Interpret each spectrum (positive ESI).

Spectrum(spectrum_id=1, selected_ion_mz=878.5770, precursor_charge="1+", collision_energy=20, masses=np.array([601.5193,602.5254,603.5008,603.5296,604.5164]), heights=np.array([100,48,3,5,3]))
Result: The ion is C45H85NO13P+. Likely class: Glycerophospholipids. Retention time: 3.9 min.
Peak assignments: 601.5193 = C39H69O4+

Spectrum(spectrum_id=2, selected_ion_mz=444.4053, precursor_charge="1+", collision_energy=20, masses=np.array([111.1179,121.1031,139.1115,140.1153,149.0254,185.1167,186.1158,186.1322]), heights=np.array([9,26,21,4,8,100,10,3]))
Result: Likely formula C26H50O4 ([M+NH4]+, ion C26H54NO4+). Likely class: Fatty Acyls. Retention time: 3.9 min.
Peak assignments: 185.1167 = C10H17O3+; 139.1115 = C9H15O+; 111.1179 = C8H15+

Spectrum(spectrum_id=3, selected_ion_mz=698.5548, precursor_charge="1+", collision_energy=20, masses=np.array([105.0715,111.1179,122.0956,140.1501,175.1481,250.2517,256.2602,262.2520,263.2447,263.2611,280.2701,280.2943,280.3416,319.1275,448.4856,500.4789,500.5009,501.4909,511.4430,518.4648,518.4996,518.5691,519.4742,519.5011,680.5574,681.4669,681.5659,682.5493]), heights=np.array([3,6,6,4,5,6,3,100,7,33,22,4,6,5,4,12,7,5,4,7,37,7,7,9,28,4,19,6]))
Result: Likely formula C40H75NO8 ([M+H]+, ion C40H76NO8+). Likely class: Sphingolipids. Retention time: 4.0 min.
Peak assignments: 519.4742 = C34H63O3+ (loss of C6H13NO5); 518.5691 = C36H72N+ (loss of C4H4O8); 500.5009 = C31H66NO3+ (loss of C9H10O5); 262.2520 = C18H32N+; 250.2517 = C17H32N+; 175.1481 = C13H19+; 122.0956 = C8H12N+; 111.1179 = C8H15+

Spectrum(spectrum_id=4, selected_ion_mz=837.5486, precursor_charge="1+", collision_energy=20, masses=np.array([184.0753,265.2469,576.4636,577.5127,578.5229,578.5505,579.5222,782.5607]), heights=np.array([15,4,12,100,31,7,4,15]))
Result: Likely formula C43H81O13P ([M+H]+, ion C43H82O13P+). Likely class: Glycerophospholipids. Retention time: 4.1 min.

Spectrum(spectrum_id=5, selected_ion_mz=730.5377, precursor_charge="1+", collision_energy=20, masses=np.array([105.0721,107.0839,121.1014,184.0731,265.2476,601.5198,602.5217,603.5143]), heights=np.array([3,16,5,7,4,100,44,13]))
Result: The ion is C40H77NO8P+. Likely class: Glycerophospholipids. Retention time: 4.2 min.
Candidates for C40H73O8P [M+NH4]+, with the chance of each: CCCCCC=CCC=CCCCCCCCC(=O)OC(COC(=O)CCCCCCCC=CCCCCCCCC)COP(=O)(O)OC, p=0.30; something else, p=0.70
Peak assignments: 601.5198 = C39H69O4+ (loss of CH8NO4P); 184.0731 = C5H15NO4P+; 121.1014 = C9H13+

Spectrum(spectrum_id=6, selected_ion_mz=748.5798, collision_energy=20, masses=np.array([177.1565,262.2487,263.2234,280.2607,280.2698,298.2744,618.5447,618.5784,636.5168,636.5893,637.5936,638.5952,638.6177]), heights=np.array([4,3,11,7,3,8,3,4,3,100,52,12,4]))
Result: No confident match or formula. Retention time: 4.5 min.

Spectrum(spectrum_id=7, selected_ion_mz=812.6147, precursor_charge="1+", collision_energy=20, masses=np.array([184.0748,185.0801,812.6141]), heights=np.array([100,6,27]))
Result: [M+H]+ of PC 38:3, C46H86NO8P. Retention time: 4.7 min.

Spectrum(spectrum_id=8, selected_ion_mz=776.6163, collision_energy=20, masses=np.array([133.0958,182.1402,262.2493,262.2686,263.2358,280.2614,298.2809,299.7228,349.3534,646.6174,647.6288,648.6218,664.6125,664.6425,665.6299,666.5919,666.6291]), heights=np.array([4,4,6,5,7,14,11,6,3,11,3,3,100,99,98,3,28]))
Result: Unassigned. Retention time: 4.9 min.

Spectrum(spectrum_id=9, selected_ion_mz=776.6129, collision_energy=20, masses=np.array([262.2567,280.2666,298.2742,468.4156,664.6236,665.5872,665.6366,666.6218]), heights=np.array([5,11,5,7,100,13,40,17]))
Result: Not annotated. Retention time: 4.9 min.

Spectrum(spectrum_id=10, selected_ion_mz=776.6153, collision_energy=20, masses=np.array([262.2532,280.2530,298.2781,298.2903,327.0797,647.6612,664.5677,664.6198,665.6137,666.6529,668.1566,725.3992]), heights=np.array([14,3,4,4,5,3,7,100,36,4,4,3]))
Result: Unknown. Retention time: 5.0 min.

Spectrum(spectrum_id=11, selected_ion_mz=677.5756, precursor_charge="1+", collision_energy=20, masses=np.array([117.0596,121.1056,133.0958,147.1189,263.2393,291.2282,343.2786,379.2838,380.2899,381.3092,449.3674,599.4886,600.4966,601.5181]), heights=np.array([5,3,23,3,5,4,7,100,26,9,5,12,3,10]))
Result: The ion is C41H77N2O5+. This ion alone may not settle the call. Retention time: 5.4 min.
Peak assignments: 601.5181 = C39H69O4+ (loss of C2H8N2O); 381.3092 = C22H41N2O3+; 379.2838 = C23H39O4+; 291.2282 = C14H31N2O4+; 263.2393 = C18H31O+; 133.0958 = C5H13N2O2+

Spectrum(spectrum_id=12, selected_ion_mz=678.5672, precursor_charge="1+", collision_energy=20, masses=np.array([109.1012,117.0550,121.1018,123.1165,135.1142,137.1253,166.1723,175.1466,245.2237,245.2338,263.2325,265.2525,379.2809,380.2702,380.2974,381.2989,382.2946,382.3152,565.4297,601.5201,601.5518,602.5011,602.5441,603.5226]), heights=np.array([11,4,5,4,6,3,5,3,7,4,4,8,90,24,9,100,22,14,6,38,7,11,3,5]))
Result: The ion is C41H76NO6+. Retention time: 5.8 min.
Peak assignments: 601.5518 = C40H73O3+ (loss of CH3NO3); 601.5201 = C39H69O4+ (loss of C2H7NO2); 382.2946 = C22H40NO4+; 381.2989 = C23H41O4+; 380.2974 = C19H42NO6+; 379.2809 = C23H39O4+; 265.2525 = C18H33O+; 121.1018 = C9H13+; 109.1012 = C8H13+

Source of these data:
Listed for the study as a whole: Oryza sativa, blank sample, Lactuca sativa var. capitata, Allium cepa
Instrument: Waters Xevo G2 Q-Tof
This injection: organism: Fagopyrum esculentum; tissue: seed
Title: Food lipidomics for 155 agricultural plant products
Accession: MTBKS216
